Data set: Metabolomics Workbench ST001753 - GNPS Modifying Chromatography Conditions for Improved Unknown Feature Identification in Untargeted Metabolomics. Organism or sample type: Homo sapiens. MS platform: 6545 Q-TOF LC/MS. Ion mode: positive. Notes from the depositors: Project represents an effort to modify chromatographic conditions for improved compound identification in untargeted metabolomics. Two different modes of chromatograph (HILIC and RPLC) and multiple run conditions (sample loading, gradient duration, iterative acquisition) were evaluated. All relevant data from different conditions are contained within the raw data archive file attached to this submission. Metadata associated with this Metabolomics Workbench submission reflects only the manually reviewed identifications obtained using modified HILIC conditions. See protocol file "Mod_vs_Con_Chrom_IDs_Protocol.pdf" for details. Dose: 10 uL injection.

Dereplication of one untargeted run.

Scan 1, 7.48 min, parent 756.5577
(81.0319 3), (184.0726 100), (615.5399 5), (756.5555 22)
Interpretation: Composition C42H79NO8P+; not identified further.

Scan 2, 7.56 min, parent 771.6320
(123.0766 4), (184.0727 100), (194.9978 5), (342.2984 4) C20H40NO3+, (630.5508 14),
(771.6276 26) C44H88N2O6P+ (precursor)
Interpretation: sphingomyelin; SM 39:2;O2; C44H87N2O6P; [M+H]+. Only the total of carbons and double bonds is known.

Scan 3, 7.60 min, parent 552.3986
(86.0945 9), (97.0655 9) C6H9O+, (100.1107 3), (104.1070 52) C5H14NO+, (134.1158 24),
(134.1581 2), (166.0941 9), (184.0720 54), (186.0778 7), (291.1207 17),
(299.1139 9), (401.1032 12), (494.3209 26) C24H49NO7P+ (loss of C4H10), (494.4606 7), (534.3043 16),
(534.3926 16) C28H57NO6P+ (loss of H2O), (535.4521 5), (552.3975 100) C28H59NO7P+ (precursor)
Interpretation: LPC 20:0, C28H58NO7P, [M+H]+; lysophosphatidylcholine by its class-specific fragments.

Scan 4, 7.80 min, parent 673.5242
(86.0961 6) C5H12N+, (90.0628 7), (104.1035 3), (184.0735 100), (185.0745 12),
(518.3214 5), (544.3406 5), (673.5266 22) C37H74N2O6P+ (precursor)
Interpretation: Level 3: SM 32:2;O2 | C37H73N2O6P | [M+H]+. Only the total of carbons and double bonds is known.

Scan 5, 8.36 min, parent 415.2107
(67.0534 6) C5H7+, (69.0338 5) C4H5O+, (81.0678 7), (84.0439 5), (95.0856 11) C7H11+,
(107.0853 8) C8H11+, (119.0854 100) C9H11+, (119.8538 6), (126.0978 5), (130.0612 6),
(133.0647 9) C9H9O+, (135.0795 10) C9H11O+, (136.0825 6), (139.0969 7), (166.1268 10),
(175.1514 9), (177.1104 9), (177.1243 15), (199.1141 15), (293.1898 12) C21H25O+,
(322.2599 5), (336.0773 5)
Interpretation: Composition C24H31O6+; not identified further.
Structure candidates, most likely first: Dimethyldibenzylidene sorbitol, Cc1ccc(C2OC3COC(c4ccc(C)c(C)c4)OC3C(C(O)CO)O2)cc1C as [M+H]+: 0.15 | CCc1ccc(C2OC3COC(c4ccc(CC)cc4)OC3C(C(O)CO)O2)cc1 as [M+H]+: 0.08 | Schizandrin, COc1cc2c(c(OC)c1OC)-c1c(cc(OC)c(OC)c1OC)CC(C)(O)C(C)C2 as [M+H-H2O]+: 0.05 | not listed: 0.72

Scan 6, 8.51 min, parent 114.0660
(41.0389 68) C3H5+ (loss of CH3N3O), (43.0293 97), (44.0493 100) C2H6N+ (loss of C2H2N2O), (55.0532 11), (68.0506 65),
(68.0831 4), (70.0669 16)
Interpretation: C4H8N3O+; most likely C4H7N3O as [M+H]+. No structure assigned.
Structure candidates for C4H7N3O [M+H]+, most likely first: Creatinine, CN1CC(=O)NC1=N: 0.33 | not listed: 0.67

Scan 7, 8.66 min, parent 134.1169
(44.0499 5) C2H6N+ (loss of C4H10O2), (86.0968 100) C5H12N+ (loss of CH4O2), (90.0913 11) C4H12NO+ (loss of C2H4O), (116.0510 11)
Interpretation: C6H16NO2+; most likely C6H15NO2 as [M+H]+. No structure assigned.

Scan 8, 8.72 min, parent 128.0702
(41.0395 43), (55.0411 6), (55.0564 11), (56.0460 4), (69.0309 4),
(70.0645 100) C4H8N+ (loss of C2H2O2), (77.0393 25), (82.0662 45), (83.0738 9), (86.0603 27) C4H8NO+ (loss of C2H2O),
(100.0761 98) C5H10NO+ (loss of CO), (108.0434 4)
Interpretation: Composition C6H10NO2+; not identified further.
Structure candidates for C6H9NO2 [M+H]+, most likely first: 5,6,7,7a-tetrahydro-3H-pyrrolo[1,2-c][1,3]oxazol-1-one, O=C1OCN2CCCC12: 0.21 | not listed: 0.79

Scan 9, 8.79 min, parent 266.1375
(60.0807 14) C3H10N+, (81.0709 11), (85.0284 100) C4H5O2+, (93.0620 3), (105.0333 18) C7H5O+,
(123.0423 13), (130.0480 6), (131.0530 5), (207.0639 11) C11H11O4+ (loss of C3H9N), (220.1263 3)
Interpretation: C14H20NO4, [M]+: Benzoyl-carnitine or an isomer (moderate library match). O(C(=O)c1ccccc1)C(CC(=O)O)C[N+](C)(C)C

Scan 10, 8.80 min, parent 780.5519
(93.0691 5) C7H9+, (100.1114 5) C6H14N+, (184.0731 82), (185.0762 4), (209.1146 3),
(335.3209 7), (372.0996 4), (441.2308 3), (463.3214 7), (597.4801 7),
(621.4745 6), (627.1896 3), (640.5336 5), (721.4695 10), (780.5540 100) C44H79NO8P+ (precursor)
Interpretation: Lipid: PC 36:5 (C44H78NO8P, [M+H]+).

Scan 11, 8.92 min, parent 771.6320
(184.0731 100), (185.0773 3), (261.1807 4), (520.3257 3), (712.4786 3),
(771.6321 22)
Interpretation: Level 3: SM 39:2;O2 | C44H87N2O6P | [M+H]+.

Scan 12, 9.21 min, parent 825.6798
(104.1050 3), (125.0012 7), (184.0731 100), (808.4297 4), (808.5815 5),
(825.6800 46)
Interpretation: The ion is best explained as C48H94N2O6P+.

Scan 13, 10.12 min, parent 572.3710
(45.0333 6) C2H5O+, (57.0706 8) C4H9+, (81.0690 7) C6H9+, (86.0952 8) C5H12N+, (104.1052 8),
(106.1150 10), (107.0827 6), (184.0738 100), (185.0724 7), (270.2042 4),
(373.2383 5), (554.3627 16), (572.3668 64) C30H55NO7P+ (precursor)
Interpretation: C30H55NO7P+; most likely C30H54NO7P as [M+H]+. No structure assigned.

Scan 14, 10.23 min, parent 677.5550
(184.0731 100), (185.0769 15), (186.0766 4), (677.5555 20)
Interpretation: C37H78N2O6P+; most likely C37H77N2O6P as [M+H]+. No structure assigned.

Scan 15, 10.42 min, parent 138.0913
(41.0384 13) C3H5+ (loss of C5H7NO), (55.0550 10) C4H7+ (loss of C4H5NO), (65.0394 3), (95.0712 14), (96.0808 11) C6H10N+ (loss of C2H2O),
(108.0786 9), (120.0382 17), (121.0638 6) C8H9O+ (loss of NH3), (121.0875 70) C8H11N+•, (122.0963 17),
(138.0898 100) C8H12NO+ (precursor)
Interpretation: Composition C8H12NO+; not identified further.
Structure candidates, most likely first: 2,4,6-Trimethylpyridine 1-oxide, Cc1cc(C)[n+]([O-])c(C)c1 as [M+H]+: 0.17 | 1-hydroxy-3,4,5-trimethylpyridin-1-ium, Cc1c[n+](O)cc(C)c1C as [M]+: 0.09 | 1-hydroxy-2,3,4-trimethylpyridin-1-ium, Cc1cc[n+](O)c(C)c1C as [M]+: 0.09 | 1-hydroxy-2,3,6-trimethylpyridin-1-ium, Cc1ccc(C)[n+](O)c1C as [M]+: 0.08 | 2,4,5-trimethyl-1-oxidopyridin-1-ium, Cc1cc(C)[n+]([O-])cc1C as [M+H]+: 0.04 | not listed: 0.53

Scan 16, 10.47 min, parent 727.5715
(86.0967 6) C5H12N+, (162.9551 3), (184.0730 100), (185.0758 5), (668.4399 6),
(669.4402 5), (727.5660 22) C41H80N2O6P+ (precursor)
Interpretation: Fragments are those of a sphingomyelin. Mass fits SM 36:3;O2, C41H79N2O6P, as [M+H]+.

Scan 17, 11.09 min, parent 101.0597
(41.0382 19) C3H5+ (loss of C2H4O2), (43.0176 51) C2H3O+ (loss of C3H6O), (44.9961 32) CHO2+ (loss of C4H8), (45.0479 11), (55.0546 100) C4H7+ (loss of CH2O2),
(80.9725 52), (83.0477 52)
Interpretation: C5H9O2+; most likely C5H8O2 as [M+H]+. No structure assigned.
Structure candidates for C5H8O2 [M+H]+, most likely first: Tiglic acid, CC=C(C)C(=O)O: 0.44 | 5-valerolactone, O=C1CCCCO1: 0.13 | 3,3-Dimethylacrylic acid, CC(C)=CC(=O)O: 0.10 | not listed: 0.33

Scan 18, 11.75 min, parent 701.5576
(86.0952 10) C5H12N+, (104.1069 29) C5H14NO+, (184.0727 56), (280.8133 14), (282.8146 15),
(448.7469 4), (475.2262 16), (534.2946 100), (701.5521 15) C39H78N2O6P+ (precursor)
Interpretation: sphingomyelin; SM 34:2;O2; C39H77N2O6P; [M+H]+.

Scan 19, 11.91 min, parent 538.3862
(40.9617 6), (104.1070 72) C5H14NO+, (104.1402 3), (105.1121 35), (106.1068 6),
(122.9239 5), (148.0617 7), (161.1320 4) C12H17+, (184.0721 43), (185.0788 5),
(221.0828 6), (258.1073 5), (282.2933 5), (284.0403 4), (478.2207 13),
(520.3723 16) C27H55NO6P+ (loss of H2O), (521.3810 3), (535.2603 6), (538.3848 100) C27H57NO7P+ (precursor)
Interpretation: Level 3: LPC 19:0 | C27H56NO7P | [M+H]+.

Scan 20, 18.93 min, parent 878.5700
(312.0406 7) C16H11NO4P+, (337.2763 7), (386.0449 5), (504.1141 5), (548.0955 6),
(575.5009 6) C37H67O4+, (601.5193 100) C39H69O4+, (602.0934 5), (602.1294 4), (602.5234 15),
(810.6550 4), (821.1057 4)
Interpretation: Lipid: PI 36:3 (C45H81O13P, [M+NH4]+). Sum composition; the individual chains are not resolved.

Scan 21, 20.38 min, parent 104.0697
(44.0489 10) C2H6N+ (loss of C2H4O2), (45.0578 5), (58.0347 9), (58.0653 100) C3H8N+ (loss of CH2O2), (60.0812 11) C3H10N+ (loss of CO2),
(61.0108 50), (77.0380 12), (86.0312 12)
Interpretation: C4H10NO2+; most likely C4H9NO2 as [M+H]+. No structure assigned.
Structure candidates for C4H9NO2 [M+H]+, most likely first: 2-aminobutyric acid, CCC(N)C(=O)O: 0.10 | N-Ethylglycine, CCNCC(=O)O: 0.03 | Dimethylglycine, CN(C)CC(=O)O: 0.03 | not listed: 0.84

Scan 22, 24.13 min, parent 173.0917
(42.0339 9) C2H4N+, (56.0489 13) C3H6N+, (58.0649 42) C3H8N+, (70.0647 36) C4H8N+, (72.0802 8) C4H10N+,
(74.0601 25) C3H8NO+ (loss of C4H5NO2), (98.0581 7), (102.0545 11) C4H8NO2+ (loss of C3H5NO), (113.1068 100), (116.0689 21),
(127.0876 6), (142.0870 18)
Interpretation: C7H13N2O3+; most likely C7H12N2O3 as [M+H]+. No structure assigned.
Structure candidates for C7H12N2O3 [M+H]+, most likely first: Glycyl-L-proline, NCC(=O)N1CCCC1C(=O)O: 0.23 | not listed: 0.77

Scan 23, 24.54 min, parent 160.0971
(60.0813 27) C3H10N+, (73.0297 24), (88.0754 23) C4H10NO+ (loss of C3H4O2), (100.0750 100) C5H10NO+ (loss of C2H4O2), (114.0904 19) C6H12NO+ (loss of CH2O2),
(142.0835 14)
Interpretation: Composition C7H14NO3+; not identified further.

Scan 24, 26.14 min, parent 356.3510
(43.0543 13) C3H7+, (45.0334 8) C2H5O+, (59.0491 8) C3H7O+, (74.0514 7), (86.0594 3) C4H8NO+,
(148.1097 5), (148.1340 1), (149.1319 10) C11H17+, (159.1105 2), (169.0842 7),
(169.1220 1) C10H17O2+, (177.1221 3), (280.2987 8) C19H38N+ (loss of C3H8O2), (338.3410 4) C22H44NO+ (loss of H2O), (356.3514 100) C22H46NO2+ (precursor)
Interpretation: Ion formula probably C22H46NO2+.

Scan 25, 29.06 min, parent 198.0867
(67.0524 6), (68.0496 19) C4H6N+, (69.0336 16) C4H5O+, (71.0717 9), (82.0295 8) C4H4NO+,
(82.0656 14) C5H8N+, (83.0593 11) C4H7N2+, (95.0606 15) C5H7N2+, (96.0701 14), (110.0716 100) C5H8N3+ (loss of C3H4O3),
(110.1118 3), (112.0388 6) C5H6NO2+ (loss of C3H6N2O), (112.0754 11), (126.1275 8), (152.0742 6),
(156.0762 3)
Interpretation: C8H12N3O3+; most likely C8H11N3O3 as [M+H]+. No structure assigned.
Structure candidates for C8H11N3O3 [M+H]+, most likely first: N-Acetylhistidine, CC(=O)NC(Cc1cnc[nH]1)C(=O)O: 0.43 | 2-acetamido-3-(1H-imidazol-2-yl)propanoic acid, CC(=O)NC(Cc1ncc[nH]1)C(=O)O (in silico): 0.07 | not listed: 0.50
